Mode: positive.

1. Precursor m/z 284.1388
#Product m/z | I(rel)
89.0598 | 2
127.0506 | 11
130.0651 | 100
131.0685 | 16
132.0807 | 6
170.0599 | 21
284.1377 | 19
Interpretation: cyclo(L-Trp-L-Pro), C16H17N3O2, [M+H]+, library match (level 2). SMILES O=C1NC(Cc2c[nH]c3ccccc23)C(=O)N2CCCC12. Belongs to Organic acids and derivatives / Carboxylic acids and derivatives. Observed at 0.7 min.
Annotated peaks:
- 130.0651 = C9H8N+ indolylmethyl (quinolinium)
- 132.0807 = C9H10N+
- 170.0599 = C11H8NO+
- 284.1377 = C16H18N3O2+ (precursor)

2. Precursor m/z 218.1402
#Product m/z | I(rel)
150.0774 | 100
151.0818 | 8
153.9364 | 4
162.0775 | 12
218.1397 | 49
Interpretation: Ion C11H16N5+, likely [M+H]+ of C11H15N5; structure open. Observed at 3.5 min.
Candidates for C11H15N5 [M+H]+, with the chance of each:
- 9-methyl-N-(3-methylbut-2-enyl)purin-6-amine, CC(C)=CCNc1ncnc2c1ncn2C, p=26%
- N-methyl-N-(3-methylbut-2-enyl)-7H-purin-6-amine, CC(C)=CCN(C)c1ncnc2nc[nH]c12, p=11%
- CC(C)=CCNc1ncnc2c1cnn2C, p=8%
- 7-methyl-N-(3-methylbut-2-enyl)purin-6-amine, CC(C)=CCNc1ncnc2ncn(C)c12, p=7%
- other, p=48%
Annotated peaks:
- 150.0774 = C6H8N5+
- 162.0775 = C7H8N5+
- 218.1397 = C11H16N5+ (precursor)

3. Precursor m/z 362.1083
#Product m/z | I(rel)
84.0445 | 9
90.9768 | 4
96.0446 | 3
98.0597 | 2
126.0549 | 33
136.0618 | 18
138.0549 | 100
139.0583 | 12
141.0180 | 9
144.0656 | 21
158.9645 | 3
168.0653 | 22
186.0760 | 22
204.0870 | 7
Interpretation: Composition C14H20NO10+; not identified further. Likely class: Organooxygen compounds. Observed at 4.7 min.
Annotated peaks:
- 84.0445 = C4H6NO+
- 126.0549 = C6H8NO2+
- 138.0549 = C7H8NO2+
- 141.0180 = C6H5O4+
- 144.0656 = C6H10NO3+
- 168.0653 = C8H10NO3+
- 186.0760 = C8H12NO4+
- 204.0870 = C8H14NO5+

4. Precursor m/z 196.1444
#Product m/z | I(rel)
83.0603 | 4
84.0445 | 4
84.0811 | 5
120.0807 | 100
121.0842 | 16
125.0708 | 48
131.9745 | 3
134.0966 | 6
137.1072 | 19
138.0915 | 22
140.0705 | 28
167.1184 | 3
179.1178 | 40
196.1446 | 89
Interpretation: Ion formula probably C10H18N3O+. Observed at 4.2 min.
Annotated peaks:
- 84.0445 = C4H6NO+
- 84.0811 = C5H10N+
- 120.0807 = C8H10N+
- 125.0708 = C6H9N2O+
- 134.0966 = C9H12N+
- 137.1072 = C8H13N2+
- 138.0915 = C8H12NO+
- 179.1178 = C10H15N2O+
- 196.1446 = C10H18N3O+ (precursor)

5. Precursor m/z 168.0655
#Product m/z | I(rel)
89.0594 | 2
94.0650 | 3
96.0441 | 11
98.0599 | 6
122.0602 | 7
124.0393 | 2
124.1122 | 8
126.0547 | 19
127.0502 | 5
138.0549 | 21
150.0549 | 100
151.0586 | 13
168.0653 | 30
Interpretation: Ion C8H10NO3+, likely [M+H]+ of C8H9NO3; structure open. Observed at 1.1 min.
Annotated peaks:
- 96.0441 = C5H6NO+
- 98.0599 = C5H8NO+
- 122.0602 = C7H8NO+
- 126.0547 = C6H8NO2+
- 138.0549 = C7H8NO2+
- 150.0549 = C8H8NO2+
- 168.0653 = C8H10NO3+ (precursor)

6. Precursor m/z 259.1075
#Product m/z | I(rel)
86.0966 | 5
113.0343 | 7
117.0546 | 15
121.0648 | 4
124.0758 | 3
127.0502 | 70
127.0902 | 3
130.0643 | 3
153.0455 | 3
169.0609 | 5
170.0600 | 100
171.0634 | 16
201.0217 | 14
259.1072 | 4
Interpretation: Ion formula probably C14H15N2O3+. Observed at 0.8 min.
Candidates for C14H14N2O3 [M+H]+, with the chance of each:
- CC(NC(=O)C=Cc1c[nH]c2ccccc12)C(=O)O (in silico), p=12%
- CC(NC(=O)C=Cc1cc2ccccc2[nH]1)C(=O)O (in silico), p=6%
- other, p=82%
Annotated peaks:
- 113.0343 = C4H5N2O2+
- 117.0546 = C5H9O3+
- 121.0648 = C8H9O+
- 127.0502 = C5H7N2O2+
- 169.0609 = C7H9N2O3+
- 170.0600 = C11H8NO+
- 259.1072 = C14H15N2O3+ (precursor)

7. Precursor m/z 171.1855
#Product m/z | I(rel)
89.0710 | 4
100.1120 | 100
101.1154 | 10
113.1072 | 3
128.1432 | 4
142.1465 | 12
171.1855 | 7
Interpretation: Ion C10H23N2+, likely [M+H]+ of C10H22N2; structure open. Observed at 5.2 min.
Annotated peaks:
- 100.1120 = C6H14N+
- 171.1855 = C10H23N2+ (precursor)

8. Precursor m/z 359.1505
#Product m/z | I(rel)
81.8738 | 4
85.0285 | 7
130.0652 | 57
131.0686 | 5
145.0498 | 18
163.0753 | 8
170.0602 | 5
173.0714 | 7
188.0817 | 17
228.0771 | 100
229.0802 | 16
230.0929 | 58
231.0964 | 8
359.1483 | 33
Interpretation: Ion C21H19N4O2+, likely [M+H]+ of C21H18N4O2; structure open. Likely class: Diazanaphthalenes. Observed at 0.6 min.
Candidates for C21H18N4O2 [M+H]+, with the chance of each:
- Fumiquinazoline F, CC1N=C(O)C(Cc2c[nH]c3ccccc23)n2c1nc1ccccc1c2=O, p=30%
- CC1C(=O)NC(Cc2c[nH]c3ccccc23)c2nc3ccccc3c(=O)n21, p=5%
- CC1NC(=O)C(Cn2ccc3ccccc32)n2c1nc1ccccc1c2=O, p=4%
- CN1Cc2nc3ccccc3c(=O)n2C(Cc2c[nH]c3ccccc23)C1=O (in silico), p=3%
- other, p=58%
Annotated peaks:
- 85.0285 = C4H5O2+
- 130.0652 = C9H8N+
- 163.0753 = C10H11O2+
- 170.0602 = C11H8NO+
- 173.0714 = C10H9N2O+
- 188.0817 = C10H10N3O+
- 228.0771 = C12H10N3O2+
- 230.0929 = C12H12N3O2+
- 359.1483 = C21H19N4O2+ (precursor)

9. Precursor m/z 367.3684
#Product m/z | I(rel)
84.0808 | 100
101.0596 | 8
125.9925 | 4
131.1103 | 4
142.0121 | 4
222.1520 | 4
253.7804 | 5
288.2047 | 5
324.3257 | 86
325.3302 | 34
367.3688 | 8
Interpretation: Composition C23H47N2O+; not identified further. Another ion of the same compound would help confirm this. Observed at 4.1 min.
Annotated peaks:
- 84.0808 = C5H10N+
- 324.3257 = C21H42NO+
- 367.3688 = C23H47N2O+ (precursor)

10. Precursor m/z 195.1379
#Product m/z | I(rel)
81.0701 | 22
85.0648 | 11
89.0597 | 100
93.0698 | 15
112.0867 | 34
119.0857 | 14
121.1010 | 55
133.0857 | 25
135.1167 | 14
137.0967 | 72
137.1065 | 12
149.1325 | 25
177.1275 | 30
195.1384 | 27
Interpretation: Composition C12H19O2+; not identified further. Observed at 0.5 min.
Annotated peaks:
- 81.0701 = C6H9+
- 85.0648 = C5H9O+
- 93.0698 = C7H9+
- 119.0857 = C9H11+
- 121.1010 = C9H13+
- 135.1167 = C10H15+
- 137.0967 = C9H13O+
- 149.1325 = C11H17+
- 177.1275 = C12H17O+
- 195.1384 = C12H19O2+ (precursor)

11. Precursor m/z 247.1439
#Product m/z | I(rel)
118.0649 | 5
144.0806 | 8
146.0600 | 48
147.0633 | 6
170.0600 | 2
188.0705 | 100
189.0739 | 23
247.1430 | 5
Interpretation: Composition C14H19N2O2+; not identified further. Likely class: Carboxylic acids and derivatives. Observed at 4.3 min.
Annotated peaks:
- 118.0649 = C8H8N+
- 144.0806 = C10H10N+
- 146.0600 = C9H8NO+
- 188.0705 = C11H10NO2+
- 247.1430 = C14H19N2O2+ (precursor)

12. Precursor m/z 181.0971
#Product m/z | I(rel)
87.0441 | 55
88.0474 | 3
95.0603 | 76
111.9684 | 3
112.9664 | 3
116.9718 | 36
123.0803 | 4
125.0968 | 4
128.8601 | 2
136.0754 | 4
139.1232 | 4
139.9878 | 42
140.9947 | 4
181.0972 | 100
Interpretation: Composition C9H13N2O2+; not identified further. Observed at 5.2 min.
Annotated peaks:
- 87.0441 = C4H7O2+
- 95.0603 = C5H7N2+
- 123.0803 = C8H11O+
- 125.0968 = C8H13O+
- 136.0754 = C8H10NO+
- 181.0972 = C9H13N2O2+ (precursor)

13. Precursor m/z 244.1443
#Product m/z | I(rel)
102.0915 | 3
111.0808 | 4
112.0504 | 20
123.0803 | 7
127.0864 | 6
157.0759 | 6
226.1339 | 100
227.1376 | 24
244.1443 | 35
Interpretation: Ion formula probably C14H18N3O+. Observed at 3.8 min.
Annotated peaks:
- 112.0504 = C4H6N3O+
- 123.0803 = C8H11O+
- 127.0864 = C6H11N2O+
- 157.0759 = C10H9N2+
- 226.1339 = C14H16N3+
- 244.1443 = C14H18N3O+ (precursor)

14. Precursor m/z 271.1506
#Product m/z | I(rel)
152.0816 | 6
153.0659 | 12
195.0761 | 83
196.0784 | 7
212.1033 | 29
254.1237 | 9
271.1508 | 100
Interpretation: Ion C10H19N6O3+, likely [M+H]+ of C10H18N6O3; structure open. Likely class: Carboxylic acids and derivatives. Observed at 5.3 min.
Candidates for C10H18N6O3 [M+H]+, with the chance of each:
- N=C(N)NCCCC1NC(=O)C(CC(N)=O)NC1=O (in silico), p=13%
- other, p=87%
Annotated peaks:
- 152.0816 = C7H10N3O+
- 153.0659 = C7H9N2O2+
- 212.1033 = C9H14N3O3+
- 271.1508 = C10H19N6O3+ (precursor)

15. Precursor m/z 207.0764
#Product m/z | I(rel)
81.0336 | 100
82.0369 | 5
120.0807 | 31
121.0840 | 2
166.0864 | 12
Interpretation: Ion formula probably C10H11N2O3+. Observed at 4.9 min.
Candidates, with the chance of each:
- 1-(furan-2-ylmethyl)-5-methylpyrimidine-2,4-dione, Cc1cn(Cc2ccco2)c(=O)[nH]c1=O as [M+H]+, p=13%
- Stavudine, Cc1cn(C2C=CC(CO)O2)c(=O)nc1O as [M+H-H2O]+, p=3%
- other, p=84%
Annotated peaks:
- 81.0336 = C5H5O+
- 120.0807 = C8H10N+

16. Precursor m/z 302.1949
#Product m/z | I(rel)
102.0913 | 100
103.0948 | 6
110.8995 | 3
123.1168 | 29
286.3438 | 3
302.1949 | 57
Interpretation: Ion C15H28NO5+, likely [M+H]+ of C15H27NO5; structure open. Observed at 4.5 min.
Candidates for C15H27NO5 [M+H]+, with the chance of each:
- CC1(C)CC(OC(=O)CCC(=O)O)CC(C)(C)N1CCO, p=49%
- CCON1C(C)(C)CC(OC(=O)CCC(=O)O)CC1(C)C, p=10%
- CC(O)N1C(C)(C)CC(OC(=O)CCC(=O)O)CC1(C)C, p=5%
- other, p=36%
Annotated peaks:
- 102.0913 = C5H12NO+
- 123.1168 = C9H15+
- 302.1949 = C15H28NO5+ (precursor)

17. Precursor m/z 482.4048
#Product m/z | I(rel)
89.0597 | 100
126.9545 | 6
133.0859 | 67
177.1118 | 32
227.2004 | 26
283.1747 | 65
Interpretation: Ion C25H56NO7+, likely [M+NH4]+ of C25H52O7; structure open. Likely class: Organooxygen compounds. Observed at 0.8 min.
Candidates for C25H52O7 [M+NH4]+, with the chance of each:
- CCCCCCCCCCCCCOCCOCCOCCOCCOCCOCCO, p=28%
- CCCCCCCCCCCC(C)OCCOCCOCCOCCOCCOCCO (in silico), p=6%
- other, p=66%
Annotated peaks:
- 227.2004 = C14H27O2+
- 283.1747 = C12H27O7+

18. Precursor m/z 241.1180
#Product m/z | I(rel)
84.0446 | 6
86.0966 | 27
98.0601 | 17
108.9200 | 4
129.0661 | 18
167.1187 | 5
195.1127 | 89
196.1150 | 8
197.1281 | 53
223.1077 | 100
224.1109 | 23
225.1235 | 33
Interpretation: Ion C11H17N2O4+, likely [M+H]+ of C11H16N2O4; structure open. Observed at 1.3 min.
Annotated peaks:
- 84.0446 = C4H6NO+
- 86.0966 = C5H12N+
- 98.0601 = C5H8NO+
- 129.0661 = C5H9N2O2+
- 167.1187 = C9H15N2O+
- 195.1127 = C10H15N2O2+
- 197.1281 = C10H17N2O2+
- 223.1077 = C11H15N2O3+

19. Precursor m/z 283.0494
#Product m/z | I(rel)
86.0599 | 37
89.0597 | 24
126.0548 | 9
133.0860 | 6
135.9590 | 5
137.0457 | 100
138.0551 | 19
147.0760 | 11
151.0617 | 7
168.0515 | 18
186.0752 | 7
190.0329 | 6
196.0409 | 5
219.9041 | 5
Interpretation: Precursor ion composition C10H11N4O4S+; no structure assigned. Observed at 2.1 min.
Annotated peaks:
- 86.0599 = C4H8NO+
- 126.0548 = C6H8NO2+
- 137.0457 = C5H5N4O+
- 138.0551 = C7H8NO2+
- 151.0617 = C6H7N4O+

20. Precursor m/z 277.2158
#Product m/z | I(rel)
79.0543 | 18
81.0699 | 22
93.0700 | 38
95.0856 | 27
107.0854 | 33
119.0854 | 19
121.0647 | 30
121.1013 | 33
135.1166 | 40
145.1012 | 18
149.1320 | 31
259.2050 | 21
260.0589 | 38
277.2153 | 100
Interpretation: Composition C18H29O2+; not identified further. Observed at 0.5 min.
Annotated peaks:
- 79.0543 = C6H7+
- 81.0699 = C6H9+
- 93.0700 = C7H9+
- 95.0856 = C7H11+
- 107.0854 = C8H11+
- 119.0854 = C9H11+
- 121.0647 = C8H9O+
- 121.1013 = C9H13+
- 135.1166 = C10H15+
- 145.1012 = C11H13+
- 149.1320 = C11H17+
- 259.2050 = C18H27O+
- 277.2153 = C18H29O2+ (precursor)

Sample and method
Organism or sample type: Homo sapiens
MS platform: Q Exactive
Study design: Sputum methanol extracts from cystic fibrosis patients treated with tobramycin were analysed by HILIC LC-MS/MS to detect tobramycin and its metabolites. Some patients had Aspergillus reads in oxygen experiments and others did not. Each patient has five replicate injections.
This injection: material: sputum; extract: methanol, then water/methanol 4:1; treatment: tobramycin; method: HILIC positive DDA Q Exactive; aspergillus reads: present; clinical group: cystic fibrosis
Study: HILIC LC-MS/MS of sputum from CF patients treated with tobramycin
Tags: Cystic fibrosis, HILIC, Sputum
Repository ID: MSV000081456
